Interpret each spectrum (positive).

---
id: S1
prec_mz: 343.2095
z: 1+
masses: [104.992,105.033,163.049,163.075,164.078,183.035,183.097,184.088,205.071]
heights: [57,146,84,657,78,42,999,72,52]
Composition C16H32NaO6+; not identified further. RT = 1.4 min.
Peak formulas, by exact mass: 163.075 C10H11O2+; 183.097 C8H16NaO3+

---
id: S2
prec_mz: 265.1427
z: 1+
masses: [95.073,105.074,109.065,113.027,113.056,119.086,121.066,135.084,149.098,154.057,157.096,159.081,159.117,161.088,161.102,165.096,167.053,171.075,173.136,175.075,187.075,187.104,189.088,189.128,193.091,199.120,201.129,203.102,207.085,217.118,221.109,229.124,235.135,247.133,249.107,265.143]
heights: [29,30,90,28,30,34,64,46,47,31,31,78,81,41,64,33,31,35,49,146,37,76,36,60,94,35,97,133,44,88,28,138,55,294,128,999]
Composition C15H21O4+; not identified further. RT = 2.4 min.
Possible structures (probability): Coronopilin, C=C1C(=O)OC2C1CCC(C)C1(O)CCC(=O)C21C as [M+H]+ 0.13; Hymenoxon, C=C1C(=O)OC2CC(C)C3CC(O)OC(O)C3(C)CC12 as [M+H-H2O]+ 0.06; something else 0.81
Peak formulas, by exact mass: 109.065 C7H9O+; 119.086 C9H11+; 121.066 C8H9O+; 159.081 C11H11O+; 159.117 C12H15+; 175.075 C11H11O2+ (C4H10O2 lost); 187.075 C12H11O2+ (C3H10O2 lost); 189.128 C13H17O+ (C2H4O3 lost); 201.129 C14H17O+ (CH2O2 + H2O lost); 229.124 C15H17O2+ (2 H2O lost); 235.135 C14H19O3+ (CH2O lost); 247.133 C15H19O3+ (H2O lost); 265.143 C15H21O4+ precursor

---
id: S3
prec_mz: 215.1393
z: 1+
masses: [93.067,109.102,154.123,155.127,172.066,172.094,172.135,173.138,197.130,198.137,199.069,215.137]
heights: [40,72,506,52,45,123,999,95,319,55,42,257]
Ion C10H19N2O3+, likely [M+H]+ of C10H18N2O3; structure open. RT = 2.6 min.
Possible structures for C10H18N2O3 [M+H]+ (probability): Dethiobiotin, CC1NC(=O)NC1CCCCCC(=O)O 0.38; 2-[1-[(carbamoylamino)methyl]cyclohexyl]acetic acid, NC(=O)NCC1(CC(=O)O)CCCCC1 0.16; something else 0.46
Peak formulas, by exact mass: 93.067 C2H9N2O2+; 109.102 C8H13+; 154.123 C9H16NO+ (CH3NO2 lost); 172.135 C9H18NO2+ (HNCO lost); 197.130 C10H17N2O2+ (H2O lost); 215.137 C10H19N2O3+ precursor

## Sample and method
Organism or sample type: Homo sapiens
Acquired on: maXis
Run details: material: skin swab; method: reverse phase C18, positive ESI, maXis II; clinical group: deceased; treatment: decomposition of donor body outdoors; extract: 80% methanol
Dataset: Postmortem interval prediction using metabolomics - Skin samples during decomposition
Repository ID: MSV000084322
